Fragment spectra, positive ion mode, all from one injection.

Scan(spectrum="F1", precMz=178.1226, charge="1+", productMz=[55.9349, 58.0656, 88.0215, 88.9686, 90.9473, 91.0540, 102.9479, 113.9638, 115.9795, 119.0492, 125.9609, 128.9508, 131.9742, 135.9454, 141.9590, 146.9612, 149.9847, 153.9559, 155.9747, 159.9693, 172.9521, 178.1226], y=[3, 18, 4, 2, 2, 10, 1, 5, 3, 42, 3, 10, 13, 4, 3, 8, 6, 2, 11, 2, 4, 100], annotation=["", "C3H8N+", "", "", "", "C7H7+ (C4H9NO lost)", "", "", "", "C8H7O+ (C3H9N lost)", "", "", "", "", "", "", "", "", "", "", "", "C11H16NO+ (precursor)"])
Annotation: Ion formula C11H16NO+; adduct and structure open. Confidence 0.99. It comes off at 1.7 min.
Structure candidates for C11H16NO [M]+, most likely first: (2-formylphenyl)methyl-trimethylazanium, C[N+](C)(C)Cc1ccccc1C=O (0.30); (3-formylphenyl)methyl-trimethylazanium, C[N+](C)(C)Cc1cccc(C=O)c1 (0.27); trimethyl(phenacyl)azanium, C[N+](C)(C)CC(=O)c1ccccc1 (0.10); (4-formylphenyl)methyl-trimethylazanium, C[N+](C)(C)Cc1ccc(C=O)cc1 (0.08); something else (0.25)

Scan(spectrum="F2", precMz=354.2852, charge="1+", productMz=[50.9059, 59.0496, 65.8915, 117.0909, 175.1327, 277.2176, 308.8994, 309.2250, 336.2805], y=[4, 100, 4, 49, 11, 4, 20, 34, 5], annotation=["", "C3H7O+", "", "C6H13O2+", "C9H19O3+", "", "", "", ""])
Annotation: Ion C17H40NO6+, likely [M+NH4]+ of C17H36O6; structure open. Likely class: Organooxygen compounds. Confidence 0.96. It comes off at 3.4 min.
Structure candidates for C17H36O6 [M+NH4]+, most likely first: CCOCC(C)OCC(C)OCC(C)OCC(C)OCC(C)O (0.46); CCOC(C)COC(C)COC(C)COC(C)COC(C)CO (0.29); something else (0.25)

Scan(spectrum="F3", precMz=204.0867, charge="1+", productMz=[60.0812, 84.0445, 84.9597, 85.0285, 90.9479, 96.0443, 97.0284, 103.0391, 114.0551, 126.0551, 127.0388, 128.9505, 138.0550, 139.9824, 141.9586, 144.0658, 145.0495, 146.9613, 159.9688, 163.9401, 181.9509, 204.0866], y=[11, 61, 13, 100, 9, 18, 31, 14, 14, 43, 10, 31, 56, 8, 28, 23, 15, 22, 23, 18, 10, 21], annotation=["C3H10N+", "C4H6NO+", "", "C4H5O2+", "", "C5H6NO+", "C5H5O2+", "C4H7O3+", "C5H8NO2+ (C3H6O3 lost)", "C6H8NO2+ (C2H6O3 lost)", "C6H7O3+ (C2H7NO2 lost)", "", "C7H8NO2+ (CH6O3 lost)", "", "", "C6H10NO3+ (C2H4O2 lost)", "C6H9O4+ (C2H5NO lost)", "", "", "", "", "C8H14NO5+ (precursor)"])
Annotation: Ion formula C8H14NO5+; adduct and structure open. Confidence 1.00. It comes off at 0.6 min.
Structure candidates, most likely first: N-Acetyl-glucopyranosylamine, CC(=O)NC1OC(CO)C(O)C(O)C1O as [M+H-H2O]+ (0.08); CC1=NC2C(O1)OC(CO)C(O)C2O as [M+H]+ (0.05); N-acetylglucosamine, CC(=O)NC1C(O)OC(CO)C(O)C1O as [M+H-H2O]+ (0.05); CC(=O)NC1C2OCC(O2)C(O)C1O as [M+H]+ (0.04); something else (0.78)

Scan(spectrum="F4", precMz=242.0116, charge="1+", productMz=[99.9117, 132.9578, 159.9700, 161.0479, 162.0550, 194.9437, 217.9596, 242.0122], y=[4, 4, 8, 7, 100, 17, 5, 20], annotation=["", "", "C4H2NO4S+ (C5H6O lost)", "", "C9H8NO2+ (SO3 lost)", "", "", "C9H8NO5S+ (precursor)"])
Annotation: Ion C9H8NO5S+, likely [M+H]+ of C9H7NO5S; structure open. Confidence 0.96. It comes off at 1.8 min.

Scan(spectrum="F5", precMz=178.1227, charge="1+", productMz=[55.9348, 58.0656, 88.0218, 88.9685, 90.9478, 91.0543, 113.9636, 115.9791, 118.0862, 119.0492, 128.9508, 131.9744, 135.9455, 141.9586, 146.9612, 147.9633, 149.9852, 153.9556, 155.9749, 159.9693, 172.9525, 178.1228], y=[5, 20, 6, 4, 4, 13, 5, 5, 5, 52, 14, 15, 4, 2, 8, 1, 6, 4, 11, 2, 4, 100], annotation=["", "C3H8N+", "", "", "", "C7H7+ (C4H9NO lost)", "", "", "", "C8H7O+ (C3H9N lost)", "", "", "", "", "", "", "", "", "", "", "", "C11H16NO+ (precursor)"])
Annotation: Ion formula C11H16NO+; adduct and structure open. Confidence 0.99. It comes off at 1.3 min.
Structure candidates for C11H16NO [M]+, most likely first: (2-formylphenyl)methyl-trimethylazanium, C[N+](C)(C)Cc1ccccc1C=O (0.30); (3-formylphenyl)methyl-trimethylazanium, C[N+](C)(C)Cc1cccc(C=O)c1 (0.27); trimethyl(phenacyl)azanium, C[N+](C)(C)CC(=O)c1ccccc1 (0.10); (4-formylphenyl)methyl-trimethylazanium, C[N+](C)(C)Cc1ccc(C=O)cc1 (0.08); something else (0.25)

Scan(spectrum="F6", precMz=388.2542, charge="1+", productMz=[89.0597, 133.0861, 177.1129, 371.2287], y=[100, 51, 10, 22], annotation=["C4H9O2+", "C6H13O3+", "C8H17O4+", "C16H35O9+ (NH3 lost)"])
Annotation: Octaethylene glycol, OCCOCCOCCOCCOCCOCCOCCOCCO; C16H34O9, [M+NH4]+. No standard was run. Likely class: Organooxygen compounds. Confidence 0.91. It comes off at 2.5 min.
Structure candidates for C16H34O9 [M+NH4]+, most likely first: Octaethylene glycol, OCCOCCOCCOCCOCCOCCOCCOCCO (0.91); something else (0.09)

Scan(spectrum="F7", precMz=307.1017, charge="1+", productMz=[57.0339, 61.0288, 69.0339, 73.0287, 81.0336, 83.0493, 85.0285, 91.0390, 97.0285, 99.0440, 103.0392, 109.0283, 122.0713, 127.0390, 144.0477, 145.0496, 151.0383, 163.0600, 164.0821, 199.0600], y=[4, 49, 12, 21, 12, 3, 90, 92, 100, 17, 4, 13, 17, 64, 17, 58, 5, 5, 42, 6], annotation=["C3H5O+", "C2H5O2+", "C4H5O+", "C3H5O2+", "C5H5O+", "", "C4H5O2+", "C3H7O3+", "C5H5O2+", "C5H7O2+", "C4H7O3+", "C6H5O2+", "", "C6H7O3+", "", "C6H9O4+", "", "C6H11O5+", "", ""])
Annotation: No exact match. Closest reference: Melibiose, OCC1OC(OCC2OC(O)C(O)C(O)C2O)C(O)C(O)C1O ([M+H-H2O]+ 325.1129), shifted by -18.0106 (-H2O). Ion formula C12H19O9+. The scaffold is a hypothesis. It comes off at 0.4 min.

Scan(spectrum="F8", precMz=145.0495, charge="1+", productMz=[55.0183, 56.9653, 57.0340, 61.0289, 69.0338, 71.0494, 73.0286, 81.0337, 84.9598, 85.0285, 86.0318, 87.0078, 87.0441, 97.0285, 99.0441, 102.9703, 109.0285, 120.9808, 121.9662, 122.0192, 127.0390, 145.0497], y=[5, 6, 12, 14, 27, 8, 3, 16, 81, 100, 3, 4, 4, 28, 24, 17, 9, 6, 7, 21, 13, 17], annotation=["C3H3O+ (C3H6O3 lost)", "", "C3H5O+ (C3H4O3 lost)", "C2H5O2+ (C4H4O2 lost)", "C4H5O+ (C2H4O3 lost)", "C4H7O+ (C2H2O3 lost)", "", "C5H5O+ (CH2O2 + H2O lost)", "", "C4H5O2+ (C2H4O2 lost)", "", "", "C4H7O2+ (C2H2O2 lost)", "C5H5O2+ (CH4O2 lost)", "C5H7O2+ (CH2O2 lost)", "", "C6H5O2+ (2 H2O lost)", "", "", "", "C6H7O3+ (H2O lost)", "C6H9O4+ (precursor)"])
Annotation: Ion formula C6H9O4+; adduct and structure open. May be an in-source fragment. Confidence 1.00. Co-elutes with F7, which gives this ion as a fragment: possibly formed in the source. It comes off at 0.4 min.

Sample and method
Source given for the study: food metagenome
Acquired on: maXis
Extract: ethanol
Method: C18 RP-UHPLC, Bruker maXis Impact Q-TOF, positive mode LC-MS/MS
Material: food and beverage
Title: Global Foodomics dataset 3500
